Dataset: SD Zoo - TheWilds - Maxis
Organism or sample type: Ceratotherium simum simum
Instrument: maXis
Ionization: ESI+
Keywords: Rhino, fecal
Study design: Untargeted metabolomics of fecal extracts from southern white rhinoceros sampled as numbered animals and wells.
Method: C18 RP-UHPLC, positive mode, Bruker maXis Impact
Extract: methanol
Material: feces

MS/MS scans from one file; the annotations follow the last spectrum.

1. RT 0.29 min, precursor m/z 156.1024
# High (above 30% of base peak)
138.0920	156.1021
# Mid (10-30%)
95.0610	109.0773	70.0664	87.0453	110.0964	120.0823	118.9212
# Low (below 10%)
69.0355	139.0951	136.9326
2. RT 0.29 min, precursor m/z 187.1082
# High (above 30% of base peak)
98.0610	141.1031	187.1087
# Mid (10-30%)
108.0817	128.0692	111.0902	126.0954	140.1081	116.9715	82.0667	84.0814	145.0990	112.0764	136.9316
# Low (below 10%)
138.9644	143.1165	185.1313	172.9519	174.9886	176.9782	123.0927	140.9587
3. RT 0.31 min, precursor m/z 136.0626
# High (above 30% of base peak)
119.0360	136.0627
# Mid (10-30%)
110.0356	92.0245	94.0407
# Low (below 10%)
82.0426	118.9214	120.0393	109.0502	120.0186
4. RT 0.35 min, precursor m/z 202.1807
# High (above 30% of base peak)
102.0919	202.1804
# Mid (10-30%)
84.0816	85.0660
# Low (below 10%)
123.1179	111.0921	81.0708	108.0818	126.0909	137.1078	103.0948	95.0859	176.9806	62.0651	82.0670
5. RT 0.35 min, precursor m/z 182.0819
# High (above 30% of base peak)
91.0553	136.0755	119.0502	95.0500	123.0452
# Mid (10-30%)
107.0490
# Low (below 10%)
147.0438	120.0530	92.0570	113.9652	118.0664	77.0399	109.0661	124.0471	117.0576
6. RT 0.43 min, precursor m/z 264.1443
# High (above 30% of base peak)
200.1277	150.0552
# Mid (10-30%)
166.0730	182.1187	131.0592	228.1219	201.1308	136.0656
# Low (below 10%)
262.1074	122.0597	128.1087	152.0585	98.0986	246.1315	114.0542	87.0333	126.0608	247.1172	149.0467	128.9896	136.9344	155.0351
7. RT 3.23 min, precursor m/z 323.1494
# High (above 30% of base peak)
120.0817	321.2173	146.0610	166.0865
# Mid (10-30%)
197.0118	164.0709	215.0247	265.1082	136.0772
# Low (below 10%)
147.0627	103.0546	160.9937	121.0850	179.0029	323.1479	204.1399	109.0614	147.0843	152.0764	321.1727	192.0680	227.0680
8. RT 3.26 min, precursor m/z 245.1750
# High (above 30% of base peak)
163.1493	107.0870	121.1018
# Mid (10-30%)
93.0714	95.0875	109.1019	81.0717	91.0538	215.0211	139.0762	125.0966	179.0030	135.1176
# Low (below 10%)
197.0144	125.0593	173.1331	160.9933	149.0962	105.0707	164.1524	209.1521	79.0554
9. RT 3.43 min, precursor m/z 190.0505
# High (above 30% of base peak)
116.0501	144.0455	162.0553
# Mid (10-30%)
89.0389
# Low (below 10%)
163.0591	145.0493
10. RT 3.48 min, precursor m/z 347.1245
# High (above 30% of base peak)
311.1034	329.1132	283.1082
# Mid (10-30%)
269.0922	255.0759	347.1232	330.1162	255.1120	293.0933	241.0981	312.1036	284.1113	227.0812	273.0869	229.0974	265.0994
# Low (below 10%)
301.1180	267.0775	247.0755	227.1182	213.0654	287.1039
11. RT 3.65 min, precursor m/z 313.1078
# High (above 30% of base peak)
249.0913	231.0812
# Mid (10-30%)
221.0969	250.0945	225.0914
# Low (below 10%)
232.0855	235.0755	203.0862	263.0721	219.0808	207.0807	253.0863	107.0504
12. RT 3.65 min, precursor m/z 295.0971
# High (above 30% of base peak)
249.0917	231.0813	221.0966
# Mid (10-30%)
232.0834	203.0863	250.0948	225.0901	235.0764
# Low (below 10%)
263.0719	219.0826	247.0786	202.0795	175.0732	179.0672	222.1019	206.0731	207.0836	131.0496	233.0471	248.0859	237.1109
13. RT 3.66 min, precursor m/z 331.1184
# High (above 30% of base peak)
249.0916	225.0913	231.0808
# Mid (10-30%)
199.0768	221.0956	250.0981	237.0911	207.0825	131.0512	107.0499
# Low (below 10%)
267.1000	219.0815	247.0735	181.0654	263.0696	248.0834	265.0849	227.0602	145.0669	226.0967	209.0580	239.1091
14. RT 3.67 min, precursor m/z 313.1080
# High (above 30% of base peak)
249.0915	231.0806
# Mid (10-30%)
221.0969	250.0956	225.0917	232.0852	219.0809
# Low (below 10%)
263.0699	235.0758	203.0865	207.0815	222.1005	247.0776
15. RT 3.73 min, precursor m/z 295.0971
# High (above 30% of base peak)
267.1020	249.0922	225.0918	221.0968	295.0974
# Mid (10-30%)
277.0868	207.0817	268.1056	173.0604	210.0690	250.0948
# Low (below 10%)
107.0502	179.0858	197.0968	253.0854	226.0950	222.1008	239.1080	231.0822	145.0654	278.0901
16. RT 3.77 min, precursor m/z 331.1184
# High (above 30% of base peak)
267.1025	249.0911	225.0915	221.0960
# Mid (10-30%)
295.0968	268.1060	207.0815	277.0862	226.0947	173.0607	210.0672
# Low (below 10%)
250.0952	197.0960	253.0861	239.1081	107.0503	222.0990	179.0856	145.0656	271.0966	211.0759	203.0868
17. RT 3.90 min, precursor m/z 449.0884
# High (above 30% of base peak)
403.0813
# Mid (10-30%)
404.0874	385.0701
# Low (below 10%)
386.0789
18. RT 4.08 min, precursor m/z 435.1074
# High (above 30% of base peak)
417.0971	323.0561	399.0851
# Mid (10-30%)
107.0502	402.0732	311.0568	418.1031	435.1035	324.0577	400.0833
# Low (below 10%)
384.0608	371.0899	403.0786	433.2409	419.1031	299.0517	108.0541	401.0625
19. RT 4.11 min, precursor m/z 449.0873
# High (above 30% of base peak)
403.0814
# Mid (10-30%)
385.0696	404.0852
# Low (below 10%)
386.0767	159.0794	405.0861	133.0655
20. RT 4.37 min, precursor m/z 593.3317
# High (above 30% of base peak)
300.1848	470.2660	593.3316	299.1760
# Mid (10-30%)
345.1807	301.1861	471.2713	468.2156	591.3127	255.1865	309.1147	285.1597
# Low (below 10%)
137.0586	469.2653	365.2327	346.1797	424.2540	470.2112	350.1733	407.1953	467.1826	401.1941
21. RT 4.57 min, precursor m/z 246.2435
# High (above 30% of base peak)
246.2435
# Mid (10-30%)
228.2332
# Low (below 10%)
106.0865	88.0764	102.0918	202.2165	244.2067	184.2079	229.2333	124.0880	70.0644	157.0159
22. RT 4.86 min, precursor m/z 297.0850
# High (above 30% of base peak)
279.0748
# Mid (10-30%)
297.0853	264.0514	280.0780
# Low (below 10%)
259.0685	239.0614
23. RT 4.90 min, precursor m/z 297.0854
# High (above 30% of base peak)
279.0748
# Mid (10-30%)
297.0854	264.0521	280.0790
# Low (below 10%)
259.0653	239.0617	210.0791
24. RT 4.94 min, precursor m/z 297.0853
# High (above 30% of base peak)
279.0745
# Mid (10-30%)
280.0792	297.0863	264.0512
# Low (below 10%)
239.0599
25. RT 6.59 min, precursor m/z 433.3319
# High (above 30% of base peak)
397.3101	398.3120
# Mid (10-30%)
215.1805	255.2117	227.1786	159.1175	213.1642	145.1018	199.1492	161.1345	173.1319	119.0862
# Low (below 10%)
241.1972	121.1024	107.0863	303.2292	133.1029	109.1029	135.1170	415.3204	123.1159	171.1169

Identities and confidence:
1 (156.1024): C8H14NO2+; most likely C8H13NO2 as [M+H]+. No structure assigned.
Chance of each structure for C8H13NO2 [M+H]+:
Laburninic acid, O=C(O)C1CCN2CCCC12, p=0.32
other, p=0.68
2 (187.1082): The ion is C8H15N2O3+. (p = 0.98)
3 (136.0626): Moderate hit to Adenine, Nc1ncnc2[nH]cnc12; C5H5N5 as [M+H]+. The formula is firmer than the structure. Belongs to Organoheterocyclic compounds / Imidazopyrimidines.
4 (202.1807): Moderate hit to 4-Hydroxy-1-(2-hydroxyethyl)-2,2,6,6-tetramethylpiperidine, C1(C)(C)CC(O)CC(C)(C)N1CCO; C11H23NO2 as [M+H]+. The formula is firmer than the structure.
5 (182.0819): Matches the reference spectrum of Tyrosine. Formula C9H11NO3, ion [M+H]+, structure NC(Cc1ccc(O)cc1)C(=O)O. Ambiguous: 3-Hydroxyphenylalanine (NC(Cc1cccc(O)c1)C(=O)O) fits too. Belongs to Organic acids and derivatives > Carboxylic acids and derivatives.
6 (264.1443): C11H22NO6+; most likely C11H21NO6 as [M+H]+. No structure assigned. Class: Carboxylic acids and derivatives.
Chance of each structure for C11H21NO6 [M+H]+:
CC(C)CC(NCC(=O)C(O)C(O)CO)C(=O)O, p=0.12
CC(C)CC(NCC1(O)OCC(O)C1O)C(=O)O (in silico), p=0.11
other, p=0.77
7 (323.1494): Unknown.
8 (245.1750): The ion is C13H25O4+. Class: Prenol lipids.
9 (190.0505): Level 2: Kynurenic acid | C10H7NO3 | [M+H]+ | O=C(O)c1cc(=O)c2ccccc2[nH]1. (Organoheterocyclic compounds > Quinolines and derivatives)
10 (347.1245): C17H19N2O6+; most likely C17H18N2O6 as [M+H]+. No structure assigned. (p = 0.94)
11 (313.1078): C18H17O5+; most likely C18H16O5 as [M+H]+. No structure assigned. (p = 0.97)
12 (295.0971): The ion is C18H15O4+.
13 (331.1184): C18H19O6+; most likely C18H18O6 as [M+H]+. No structure assigned.
14 (313.1080): C18H17O5+; most likely C18H16O5 as [M+H]+. No structure assigned.
15 (295.0971): The ion is C18H15O4+.
16 (331.1184): C18H19O6+; most likely C18H18O6 as [M+H]+. No structure assigned. (p = 1.00)
17 (449.0884): C24H17O9+; most likely C24H16O9 as [M+H]+. No structure assigned.
Chance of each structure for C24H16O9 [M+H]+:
CC(C(=O)O)c1c(O)cc2c(c1C(=O)O)C1(OC(=O)c3ccccc31)c1ccc(O)cc1O2, p=0.04
11-O-Demethyl-6-deoxypradinone I, Cc1cc2c(c(O)c1C(=O)O)-c1c(cc3c(c1O)C(=O)c1cc(O)cc(O)c1C3=O)CC2O, p=0.04
CC(C(=O)O)c1ccc2c(c1C(=O)O)C(=O)OC21c2ccc(O)cc2Oc2cc(O)ccc21, p=0.04
other, p=0.88
18 (435.1074): C24H19O8+; most likely C24H18O8 as [M+H]+. No structure assigned. (p = 0.92)
19 (449.0873): C24H17O9+; most likely C24H16O9 as [M+H]+. No structure assigned.
Chance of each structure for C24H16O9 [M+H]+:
CC(C(=O)O)c1c(O)cc2c(c1C(=O)O)C1(OC(=O)c3ccccc31)c1ccc(O)cc1O2, p=0.04
11-O-Demethyl-6-deoxypradinone I, Cc1cc2c(c(O)c1C(=O)O)-c1c(cc3c(c1O)C(=O)c1cc(O)cc(O)c1C3=O)CC2O, p=0.04
CC(C(=O)O)c1ccc2c(c1C(=O)O)C(=O)OC21c2ccc(O)cc2Oc2cc(O)ccc21, p=0.04
other, p=0.88
20 (593.3317): C33H45N4O6+; most likely C33H44N4O6 as [M+H]+. No structure assigned. Class: Tetrapyrroles and derivatives. (p = 0.92).
Chance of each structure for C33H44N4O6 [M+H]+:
Urobilinogen, CCC1=C(C)C(Cc2[nH]c(Cc3[nH]c(CC4NC(=O)C(C)=C4CC)c(C)c3CCC(=O)O)c(CCC(=O)O)c2C)NC1=O, p=0.49
CCC=C(C)C(Cc1[nH]c(C=C2N=C(CC3NC(=O)C(C)=C3CC)C(C)=C2CCC(=O)O)c(CCC(=O)O)c1C)NC=O, p=0.04
other, p=0.47
21 (246.2435): The ion is C14H32NO2+. (p = 1.00)
22 (297.0850): C14H11F3N2O2, seen as [M+H]+. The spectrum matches Flunixin, Cc1c(Nc2ncccc2C(=O)O)cccc1C(F)(F)F (MSI level 2). Isomers are not excluded. Compound class: Benzene and substituted derivatives.
23 (297.0854): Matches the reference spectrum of Flunixin. Formula C14H11F3N2O2, ion [M+H]+, structure Cc1c(Nc2ncccc2C(=O)O)cccc1C(F)(F)F. Compound class: Benzenoids / Benzene and substituted derivatives.
24 (297.0853): C14H11F3N2O2, seen as [M+H]+; assigned to Flunixin, Cc1c(Nc2ncccc2C(=O)O)cccc1C(F)(F)F. Class: Benzene and substituted derivatives. (p = 0.97).
Chance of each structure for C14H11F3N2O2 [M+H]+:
Flunixin, Cc1c(Nc2ncccc2C(=O)O)cccc1C(F)(F)F, p=0.97
other, p=0.03
25 (433.3319): [M+H-H2O]+ of trihydroxycholestanoic acid (C27H46O5); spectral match. CC(CCCC(C)C1CCC2C3C(O)CC4CC(O)CCC4(C)C3CC(O)C12C)C(=O)O. Class: Lipids and lipid-like molecules > Steroids and steroid derivatives.
